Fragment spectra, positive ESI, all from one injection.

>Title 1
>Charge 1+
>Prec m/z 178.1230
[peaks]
(88.0217 : 2)
(91.0543 : 15) = C7H7+
(95.0491 : 2) = C6H7O+
(97.9913 : 8)
(116.0020 : 7)
(119.0492 : 49) = C8H7O+
(120.0524 : 5)
(122.0602 : 2)
(135.0313 : 1)
(150.0551 : 20)
(151.0586 : 2)
(155.9745 : 1)
(178.1227 : 100) = precursor
END
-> The ion is C11H16NO+. Confidence 0.96. Elutes at 189 s.

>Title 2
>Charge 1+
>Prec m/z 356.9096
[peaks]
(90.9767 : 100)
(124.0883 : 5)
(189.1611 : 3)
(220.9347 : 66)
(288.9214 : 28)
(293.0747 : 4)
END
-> No annotation. Elutes at 278 s.

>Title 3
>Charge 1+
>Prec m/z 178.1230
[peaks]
(88.0217 : 2)
(91.0543 : 15) = C7H7+
(92.0576 : 1)
(95.0491 : 2)
(97.9914 : 7)
(116.0020 : 6)
(119.0493 : 48) = C8H7O+
(120.0525 : 5)
(121.0646 : 2)
(122.0602 : 2)
(134.0125 : 1)
(135.0317 : 2)
(150.0552 : 21)
(151.0587 : 2)
(155.9752 : 1)
(178.1228 : 100) = precursor
END
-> The ion is C11H16NO+. Confidence 0.96. Elutes at 177 s.

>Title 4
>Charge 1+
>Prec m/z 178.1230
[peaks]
(88.0216 : 2)
(91.0542 : 15) = C7H7+
(92.0575 : 1)
(95.0490 : 1)
(97.9914 : 11)
(116.0019 : 8)
(119.0492 : 48) = C8H7O+
(120.0525 : 5)
(121.0647 : 1)
(122.0601 : 2) = C7H8NO+
(134.0125 : 1)
(135.0315 : 1)
(150.0550 : 20)
(151.0587 : 2)
(178.1226 : 100) = precursor
END
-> The ion is C11H16NO+. Confidence 0.96. Elutes at 278 s.

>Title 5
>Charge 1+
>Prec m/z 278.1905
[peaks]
(80.9480 : 11)
(84.0809 : 8) = C5H10N+
(91.0543 : 33) = C7H7+
(92.0584 : 3)
(105.0699 : 30) = C8H9+
(106.0739 : 2)
(117.0699 : 26) = C9H9+
(118.0744 : 3)
(129.0715 : 3)
(149.0251 : 5)
(155.0857 : 6) = C12H11+
(178.0801 : 3)
(179.0877 : 3)
(191.0856 : 15) = C15H11+
(192.0920 : 4)
(204.0966 : 2)
(205.1018 : 5) = C16H13+
(218.1094 : 8) = C17H14+•
(233.1326 : 39) = C18H17+
(234.1362 : 8)
(257.1102 : 4)
(278.1900 : 100) = precursor
END
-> The ion is C20H24N+. Class: Dibenzocycloheptenes. Confidence 1.00. Elutes at 234 s.

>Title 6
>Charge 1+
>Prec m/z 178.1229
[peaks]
(88.0217 : 2)
(91.0543 : 15) = C7H7+
(92.0577 : 1)
(95.0493 : 1)
(97.9913 : 7)
(116.0019 : 5)
(119.0492 : 47) = C8H7O+
(120.0524 : 4)
(121.0648 : 1)
(122.0602 : 2) = C7H8NO+
(135.0319 : 2)
(150.0551 : 21)
(151.0586 : 2)
(155.9747 : 1)
(178.1227 : 100) = precursor
END
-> The ion is C11H16NO+. Confidence 0.96. Elutes at 165 s.

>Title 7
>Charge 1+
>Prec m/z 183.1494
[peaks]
(83.0493 : 11) = C5H7O+
(84.0809 : 3)
(84.9599 : 4)
(85.0649 : 8) = C5H9O+
(100.0757 : 100) = C5H10NO+
(101.0789 : 6)
(113.9639 : 3)
(156.1385 : 71) = C9H18NO+
(157.1419 : 9)
(183.1492 : 10) = precursor
END
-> C10H19N2O+; most likely C10H18N2O as [M+H]+. No structure assigned. Confidence 0.98. Elutes at 172 s.

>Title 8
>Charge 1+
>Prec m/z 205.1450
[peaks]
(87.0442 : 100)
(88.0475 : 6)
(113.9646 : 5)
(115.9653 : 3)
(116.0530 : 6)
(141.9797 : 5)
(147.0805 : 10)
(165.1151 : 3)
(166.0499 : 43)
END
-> No confident match or formula. Elutes at 216 s.

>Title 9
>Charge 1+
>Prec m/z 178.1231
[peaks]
(88.0217 : 1)
(91.0542 : 13) = C7H7+
(92.0576 : 1)
(95.0491 : 1)
(97.9914 : 9)
(116.0019 : 8)
(119.0492 : 45) = C8H7O+
(120.0525 : 5)
(122.0598 : 2)
(134.0126 : 1)
(135.0316 : 1)
(150.0551 : 20)
(151.0588 : 2)
(155.9748 : 1)
(178.1227 : 100) = precursor
END
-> The ion is C11H16NO+. Confidence 0.96. Elutes at 233 s.

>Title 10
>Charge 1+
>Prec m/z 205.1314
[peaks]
(166.0502 : 2)
(178.1203 : 70) = C9H17NNaO+
(179.1238 : 8)
(196.1307 : 2)
(205.1313 : 100) = precursor
END
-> The ion is C10H18N2NaO+. Confidence 0.94. Elutes at 172 s.

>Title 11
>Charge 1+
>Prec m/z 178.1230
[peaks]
(88.0216 : 2)
(91.0543 : 15) = C7H7+
(92.0577 : 1)
(95.0492 : 2)
(97.9913 : 9)
(116.0019 : 9)
(119.0492 : 49) = C8H7O+
(120.0525 : 5)
(121.0649 : 1)
(122.0602 : 2) = C7H8NO+
(134.0125 : 1)
(135.0316 : 2)
(150.0551 : 20)
(151.0587 : 2)
(155.9750 : 1)
(178.1227 : 100) = precursor
END
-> The ion is C11H16NO+. Confidence 0.96. Elutes at 215 s.

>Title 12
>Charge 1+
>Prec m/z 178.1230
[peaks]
(88.0217 : 2)
(91.0542 : 14) = C7H7+
(92.0576 : 1)
(95.0492 : 2)
(97.9913 : 9)
(116.0019 : 7)
(119.0492 : 45) = C8H7O+
(120.0524 : 4)
(121.0646 : 1)
(122.0602 : 2) = C7H8NO+
(134.0122 : 2)
(135.0315 : 1)
(150.0551 : 20)
(151.0587 : 2)
(178.1226 : 100) = precursor
END
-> The ion is C11H16NO+. Confidence 0.96. Elutes at 221 s.

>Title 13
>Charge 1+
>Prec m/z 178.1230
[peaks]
(88.0218 : 2)
(91.0543 : 15) = C7H7+
(92.0576 : 1)
(95.0493 : 2)
(97.9914 : 11)
(116.0020 : 9)
(119.0492 : 51) = C8H7O+
(120.0525 : 5)
(122.0602 : 3) = C7H8NO+
(134.0125 : 1)
(135.0314 : 1)
(150.0551 : 18)
(151.0584 : 2)
(178.1227 : 100) = precursor
END
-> The ion is C11H16NO+. Confidence 0.96. Elutes at 254 s.

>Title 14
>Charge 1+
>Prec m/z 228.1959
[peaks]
(81.0702 : 48) = C6H9+
(83.0857 : 44) = C6H11+
(93.0709 : 18) = C7H9+
(95.0855 : 100) = C7H11+
(96.0896 : 7)
(97.0656 : 8) = C6H9O+
(97.1021 : 23) = C7H13+
(109.1013 : 74) = C8H13+
(111.0813 : 7) = C7H11O+
(119.0870 : 21)
(123.1180 : 16)
(133.1027 : 27)
(137.0972 : 8)
(147.1181 : 7)
(163.9408 : 27)
(170.0832 : 8)
(175.1483 : 80) = C13H19+
(176.1538 : 8)
(181.9532 : 16)
(186.9575 : 7)
(193.1592 : 30) = C13H21O+
(211.1722 : 8)
END
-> The ion is C13H26NO2+. Class: Fatty Acyls. Confidence 1.00. Elutes at 247 s.

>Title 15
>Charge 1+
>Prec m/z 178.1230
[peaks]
(88.0215 : 2)
(91.0543 : 15) = C7H7+
(92.0578 : 1)
(95.0490 : 1)
(97.9914 : 9)
(116.0020 : 6)
(119.0492 : 49) = C8H7O+
(120.0525 : 6)
(122.0603 : 2) = C7H8NO+
(134.0123 : 1)
(135.0313 : 1)
(150.0550 : 20)
(151.0586 : 2)
(178.1227 : 100) = precursor
END
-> The ion is C11H16NO+. Confidence 0.96. Elutes at 283 s.

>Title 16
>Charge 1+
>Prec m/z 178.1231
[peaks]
(88.0217 : 1)
(91.0543 : 14) = C7H7+
(92.0577 : 1)
(95.0491 : 2)
(97.9914 : 9)
(116.0020 : 7)
(119.0493 : 48) = C8H7O+
(120.0525 : 5)
(121.0650 : 1)
(122.0603 : 2) = C7H8NO+
(134.0126 : 2)
(135.0318 : 2)
(150.0551 : 20)
(151.0585 : 2)
(151.0757 : 2)
(178.1228 : 100) = precursor
END
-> The ion is C11H16NO+. May be an in-source fragment. Confidence 0.96. Elutes at 267 s.

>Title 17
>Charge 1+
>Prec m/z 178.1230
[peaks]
(88.0218 : 2)
(91.0543 : 14) = C7H7+
(92.0577 : 1)
(95.0491 : 2)
(97.9914 : 10)
(116.0020 : 8)
(119.0492 : 46) = C8H7O+
(120.0526 : 5)
(121.0648 : 1)
(122.0602 : 2)
(134.0125 : 1)
(135.0317 : 1)
(150.0551 : 20)
(151.0588 : 1)
(178.1228 : 100) = precursor
END
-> The ion is C11H16NO+. Confidence 0.96. Elutes at 247 s.

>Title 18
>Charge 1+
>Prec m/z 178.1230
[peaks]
(88.0216 : 2)
(91.0542 : 15) = C7H7+
(95.0492 : 2) = C6H7O+
(97.9914 : 7)
(116.0020 : 6)
(119.0492 : 49) = C8H7O+
(120.0525 : 5)
(122.0599 : 2) = C7H8NO+
(134.0124 : 2)
(135.0311 : 2)
(150.0551 : 23)
(151.0586 : 2)
(155.9751 : 1)
(178.1227 : 100) = precursor
END
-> The ion is C11H16NO+. Confidence 0.96. Elutes at 182 s.

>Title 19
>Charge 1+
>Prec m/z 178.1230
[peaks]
(88.0217 : 2)
(91.0543 : 15) = C7H7+
(92.0577 : 1)
(95.0491 : 2)
(97.9913 : 10)
(116.0020 : 8)
(119.0492 : 49) = C8H7O+
(120.0525 : 5)
(121.0651 : 1)
(122.0602 : 2) = C7H8NO+
(134.0123 : 1)
(135.0315 : 2)
(150.0551 : 19)
(151.0588 : 2)
(178.1227 : 100) = precursor
END
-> The ion is C11H16NO+. Confidence 0.96. Elutes at 272 s.

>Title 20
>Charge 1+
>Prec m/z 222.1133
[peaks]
(91.0543 : 12) = C7H7+
(93.0709 : 6) = C7H9+
(113.9639 : 30)
(119.0494 : 28) = C8H7O+
(131.9744 : 9)
(135.0448 : 9) = C8H7O2+
(141.9589 : 20)
(149.0235 : 100) = C8H5O3+
(150.0285 : 5)
(155.9749 : 22)
(156.9848 : 7)
(159.9694 : 25)
(163.0392 : 11) = C9H7O3+
(165.0572 : 7)
(174.9960 : 5)
(176.9833 : 8)
(177.0548 : 21) = C10H9O3+
(177.9565 : 15)
(178.1229 : 26) = C11H16NO+
(200.0000 : 5)
(200.9726 : 20)
(222.1129 : 67) = precursor
END
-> The ion is C12H16NO3+. Confidence 1.00. Elutes at 264 s.
Structure candidates for C12H16NO3 [M]+, most likely first: C[N+](C)(C)CC(=O)c1ccc(C(=O)O)cc1 (in silico) 0.10; [2-(1,3-benzodioxol-5-yl)-2-oxoethyl]-trimethylazanium, C[N+](C)(C)CC(=O)c1ccc2c(c1)OCO2 0.03; something else 0.87

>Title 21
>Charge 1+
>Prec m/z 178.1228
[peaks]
(88.0214 : 1)
(91.0543 : 15) = C7H7+
(92.0575 : 1)
(95.0492 : 1)
(97.9914 : 10)
(116.0019 : 8)
(119.0492 : 52) = C8H7O+
(120.0525 : 5)
(122.0601 : 2) = C7H8NO+
(134.0126 : 2)
(135.0314 : 2)
(150.0551 : 20)
(151.0586 : 2)
(178.1227 : 100) = precursor
END
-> The ion is C11H16NO+. Confidence 0.96. Elutes at 227 s.

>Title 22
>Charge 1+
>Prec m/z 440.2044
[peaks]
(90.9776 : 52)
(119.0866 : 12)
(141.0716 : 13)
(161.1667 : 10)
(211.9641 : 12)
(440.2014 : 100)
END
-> No confident match or formula. Elutes at 291 s.

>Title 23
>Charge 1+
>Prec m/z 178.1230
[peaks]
(88.0216 : 2)
(91.0543 : 14) = C7H7+
(92.0576 : 1)
(95.0491 : 1)
(97.9914 : 9)
(116.0019 : 7)
(119.0492 : 48) = C8H7O+
(120.0525 : 5)
(121.0649 : 1)
(122.0602 : 2)
(134.0128 : 1)
(135.0312 : 1)
(150.0551 : 19)
(151.0587 : 2)
(178.1227 : 100) = precursor
END
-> The ion is C11H16NO+. Confidence 0.96. Elutes at 209 s.

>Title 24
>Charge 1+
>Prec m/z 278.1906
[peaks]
(80.9480 : 13)
(84.0809 : 11) = C5H10N+
(91.0542 : 41) = C7H7+
(92.0585 : 3)
(105.0699 : 33) = C8H9+
(106.0743 : 4)
(117.0698 : 34) = C9H9+
(118.0745 : 4)
(129.0711 : 4)
(149.0233 : 6)
(155.0855 : 11) = C12H11+
(178.0795 : 3)
(179.0876 : 5)
(191.0855 : 20) = C15H11+
(192.0922 : 3)
(204.0967 : 3)
(205.1010 : 9) = C16H13+
(213.9259 : 3)
(218.1091 : 7) = C17H14+•
(233.1325 : 49) = C18H17+
(234.1356 : 12)
(278.1900 : 100) = precursor
END
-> The ion is C20H24N+. Class: Dibenzocycloheptenes. Confidence 1.00. Elutes at 223 s.

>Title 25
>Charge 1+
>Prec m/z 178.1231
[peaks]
(88.0219 : 2)
(91.0543 : 14) = C7H7+
(92.0578 : 1)
(95.0493 : 1)
(97.9914 : 12)
(116.0021 : 10)
(119.0493 : 48) = C8H7O+
(120.0525 : 4)
(121.0649 : 1)
(122.0602 : 2) = C7H8NO+
(134.0119 : 1)
(135.0315 : 2)
(149.0237 : 4)
(150.0276 : 4)
(150.0552 : 22)
(151.0590 : 2)
(155.9751 : 1)
(178.1228 : 100) = precursor
END
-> The ion is C11H16NO+. May be an in-source fragment. Confidence 0.96. Elutes at 261 s.

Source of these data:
Species: Zea mays with Bacillus subtilis
Instrument: Q-Exactive
Preparation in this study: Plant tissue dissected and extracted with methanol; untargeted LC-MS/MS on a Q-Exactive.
Treatment: Bacillus subtilis inoculation
Material: corn plant tissue
Extract: methanol
Data set: Corn-Bacillus Interaction V
Keywords: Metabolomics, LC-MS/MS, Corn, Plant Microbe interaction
